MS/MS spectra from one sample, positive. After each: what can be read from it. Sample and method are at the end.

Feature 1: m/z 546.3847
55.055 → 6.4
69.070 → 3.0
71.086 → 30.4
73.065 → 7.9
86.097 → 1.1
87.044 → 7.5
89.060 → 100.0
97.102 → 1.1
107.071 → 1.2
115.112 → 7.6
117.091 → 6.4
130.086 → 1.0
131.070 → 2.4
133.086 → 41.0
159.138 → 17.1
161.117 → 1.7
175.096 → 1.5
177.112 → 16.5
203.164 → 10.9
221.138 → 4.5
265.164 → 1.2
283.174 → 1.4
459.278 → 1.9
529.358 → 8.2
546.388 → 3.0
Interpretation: Likely formula C25H52O11 ([M+NH4]+, ion C25H56NO11+). Likely class: Organooxygen compounds. tR 150 s.
Peak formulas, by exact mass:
  55.055 = C4H7+
  71.086 = C5H11+
  73.065 = C4H9O+
  87.044 = C4H7O2+
  89.060 = C4H9O2+
  115.112 = C7H15O+
  117.091 = C6H13O2+
  159.138 = C9H19O2+
  203.164 = C11H23O3+
  221.138 = C10H21O5+
  529.358 = C25H53O11+ (NH3 lost)
  546.388 = C25H56NO11+ precursor
Candidates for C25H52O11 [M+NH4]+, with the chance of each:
  CCCCCOCCOCCOCCOCCOCCOCCOCCOCCOCCOCCO 0.22
  CC(C)CCOCCOCCOCCOCCOCCOCCOCCOCCOCCOCCO 0.19
  CCC(C)COCCOCCOCCOCCOCCOCCOCCOCCOCCOCCO 0.17
  something else 0.42

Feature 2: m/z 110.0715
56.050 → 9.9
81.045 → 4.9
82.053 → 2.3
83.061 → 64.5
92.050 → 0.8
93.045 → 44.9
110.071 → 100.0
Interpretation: Likely formula C5H7N3 ([M+H]+, ion C5H8N3+). tR 152 s.
Peak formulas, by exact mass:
  56.050 = C3H6N+ (C2H2N2 lost)
  81.045 = C4H5N2+ (CH3N lost)
  83.061 = C4H7N2+ (HCN lost)
  93.045 = C5H5N2+ (NH3 lost)
  110.071 = C5H8N3+ precursor

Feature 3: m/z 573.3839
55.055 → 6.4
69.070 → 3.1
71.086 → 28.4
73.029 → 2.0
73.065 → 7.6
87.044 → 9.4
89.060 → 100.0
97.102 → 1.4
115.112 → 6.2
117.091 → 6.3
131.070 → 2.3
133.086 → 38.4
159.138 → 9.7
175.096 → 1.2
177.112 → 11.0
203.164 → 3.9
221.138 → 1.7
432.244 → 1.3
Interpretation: The ion is C27H57O12+. Likely class: Organooxygen compounds. tR 151 s.
Peak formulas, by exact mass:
  55.055 = C4H7+
  71.086 = C5H11+
  73.065 = C4H9O+
  87.044 = C4H7O2+
  89.060 = C4H9O2+
  115.112 = C7H15O+
  117.091 = C6H13O2+
  159.138 = C9H19O2+

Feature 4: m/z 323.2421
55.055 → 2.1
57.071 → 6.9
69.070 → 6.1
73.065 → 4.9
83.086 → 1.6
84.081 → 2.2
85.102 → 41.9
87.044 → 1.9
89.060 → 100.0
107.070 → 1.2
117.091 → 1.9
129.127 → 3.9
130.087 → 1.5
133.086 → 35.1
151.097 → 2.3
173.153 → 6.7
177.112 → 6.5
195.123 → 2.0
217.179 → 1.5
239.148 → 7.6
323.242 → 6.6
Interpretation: Likely formula C16H34O6 ([M+H]+, ion C16H35O6+). tR 154 s.
Peak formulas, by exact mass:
  57.071 = C4H9+
  69.070 = C5H9+
  73.065 = C4H9O+
  85.102 = C6H13+
  89.060 = C4H9O2+
  173.153 = C10H21O2+
  239.148 = C10H23O6+ (C6H12 lost)
  323.242 = C16H35O6+ precursor
Candidates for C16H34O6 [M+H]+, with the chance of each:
  2-[2-[2-[2-(2-hexoxyethoxy)ethoxy]ethoxy]ethoxy]ethanol, CCCCCCOCCOCCOCCOCCOCCO 0.30
  CC(C)CCCOCCOCCOCCOCCOCCO 0.13
  CCC(C)CCOCCOCCOCCOCCOCCO 0.10
  something else 0.47

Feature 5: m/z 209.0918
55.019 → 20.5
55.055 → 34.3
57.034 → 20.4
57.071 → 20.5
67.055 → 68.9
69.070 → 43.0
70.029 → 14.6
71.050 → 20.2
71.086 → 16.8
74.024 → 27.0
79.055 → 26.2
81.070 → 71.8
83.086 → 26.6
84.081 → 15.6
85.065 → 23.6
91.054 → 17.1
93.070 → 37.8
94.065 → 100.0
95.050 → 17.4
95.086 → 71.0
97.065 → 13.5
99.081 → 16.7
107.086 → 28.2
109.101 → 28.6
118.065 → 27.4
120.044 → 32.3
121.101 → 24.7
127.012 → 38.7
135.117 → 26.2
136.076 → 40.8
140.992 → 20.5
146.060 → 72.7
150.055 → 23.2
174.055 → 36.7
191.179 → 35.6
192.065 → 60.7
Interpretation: C10H12N2O3, seen as [M+H]+; assigned to Kynurenine, Nc1ccccc1C(=O)CC(N)C(=O)O. tR 154 s.
Peak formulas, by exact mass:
  55.019 = C3H3O+
  55.055 = C4H7+
  57.034 = C3H5O+
  57.071 = C4H9+
  67.055 = C5H7+
  69.070 = C5H9+
  70.029 = C3H4NO+
  71.050 = C4H7O+
  74.024 = C2H4NO2+
  79.055 = C6H7+
  81.070 = C6H9+
  83.086 = C6H11+
  84.081 = C5H10N+
  85.065 = C5H9O+
  91.054 = C7H7+
  93.070 = C7H9+
  94.065 = C6H8N+ (piece *c1ccccc1N)
  95.050 = C6H7O+
  95.086 = C7H11+
  97.065 = C6H9O+
  99.081 = C6H11O+
  107.086 = C8H11+
  109.101 = C8H13+ (C2N2O3 lost)
  118.065 = C8H8N+ (C2H5NO3 lost)
  120.044 = C7H6NO+ (piece *C(=O)c1ccccc1N)
  121.101 = C9H13+ (CN2O3 lost)
  136.076 = C8H10NO+ (piece *CC(=O)c1ccccc1N)
  146.060 = C9H8NO+ (CH5NO2 lost)
  150.055 = C8H8NO2+ (C2H5NO lost)
  174.055 = C10H8NO2+ (H2O + NH3 lost)
  192.065 = C10H10NO3+ (NH3 lost)
Candidates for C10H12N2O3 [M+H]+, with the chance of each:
  Kynurenine, Nc1ccccc1C(=O)CC(N)C(=O)O 1.00
  something else 0.00

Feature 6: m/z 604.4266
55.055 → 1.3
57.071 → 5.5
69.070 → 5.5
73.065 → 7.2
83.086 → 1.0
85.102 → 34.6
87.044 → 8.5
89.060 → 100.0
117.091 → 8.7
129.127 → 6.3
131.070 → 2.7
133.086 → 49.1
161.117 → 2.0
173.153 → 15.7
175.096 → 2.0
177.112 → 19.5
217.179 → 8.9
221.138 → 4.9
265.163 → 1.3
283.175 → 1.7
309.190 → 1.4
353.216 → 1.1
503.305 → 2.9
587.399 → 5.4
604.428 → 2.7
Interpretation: Likely formula C28H58O12 ([M+NH4]+, ion C28H62NO12+). tR 154 s.
Peak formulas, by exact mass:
  57.071 = C4H9+
  69.070 = C5H9+
  73.065 = C4H9O+
  85.102 = C6H13+
  87.044 = C4H7O2+
  89.060 = C4H9O2+
  117.091 = C6H13O2+
  129.127 = C8H17O+
  173.153 = C10H21O2+
  217.179 = C12H25O3+
  221.138 = C10H21O5+
  587.399 = C28H59O12+ (NH3 lost)
  604.428 = C28H62NO12+ precursor
Candidates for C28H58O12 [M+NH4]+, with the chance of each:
  CCCCCCOCCOCCOCCOCCOCCOCCOCCOCCOCCOCCOCCO 0.49
  CCC(C)CCOCCOCCOCCOCCOCCOCCOCCOCCOCCOCCOCCO (in silico) 0.04
  something else 0.47

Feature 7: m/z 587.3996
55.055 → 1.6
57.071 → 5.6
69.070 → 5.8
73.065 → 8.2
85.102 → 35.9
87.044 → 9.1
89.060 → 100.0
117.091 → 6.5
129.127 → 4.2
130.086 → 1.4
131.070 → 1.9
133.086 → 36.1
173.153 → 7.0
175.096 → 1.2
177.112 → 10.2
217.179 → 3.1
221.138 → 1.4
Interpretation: The ion is C28H59O12+. Likely class: Organooxygen compounds. tR 155 s.
Peak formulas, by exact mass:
  57.071 = C4H9+
  69.070 = C5H9+
  73.065 = C4H9O+
  85.102 = C6H13+
  87.044 = C4H7O2+
  89.060 = C4H9O2+
  117.091 = C6H13O2+
  129.127 = C8H17O+
  173.153 = C10H21O2+

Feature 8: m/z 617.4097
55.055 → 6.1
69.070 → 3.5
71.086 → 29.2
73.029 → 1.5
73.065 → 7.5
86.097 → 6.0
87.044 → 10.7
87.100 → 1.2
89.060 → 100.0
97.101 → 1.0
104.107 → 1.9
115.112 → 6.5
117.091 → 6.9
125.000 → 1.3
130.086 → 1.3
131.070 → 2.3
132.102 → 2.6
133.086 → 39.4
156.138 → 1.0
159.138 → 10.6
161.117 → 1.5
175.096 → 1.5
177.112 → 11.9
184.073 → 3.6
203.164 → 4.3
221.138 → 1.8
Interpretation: The ion is C29H61O13+. Likely class: Organooxygen compounds. tR 152 s.
Peak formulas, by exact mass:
  55.055 = C4H7+
  71.086 = C5H11+
  73.065 = C4H9O+
  87.044 = C4H7O2+
  89.060 = C4H9O2+
  115.112 = C7H15O+
  117.091 = C6H13O2+
  159.138 = C9H19O2+
  203.164 = C11H23O3+

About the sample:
Mass spectrometer: q-exactive plus
Study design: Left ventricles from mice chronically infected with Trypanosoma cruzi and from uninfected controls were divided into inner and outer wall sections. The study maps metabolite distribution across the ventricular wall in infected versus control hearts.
Run type: pooled QC
Study: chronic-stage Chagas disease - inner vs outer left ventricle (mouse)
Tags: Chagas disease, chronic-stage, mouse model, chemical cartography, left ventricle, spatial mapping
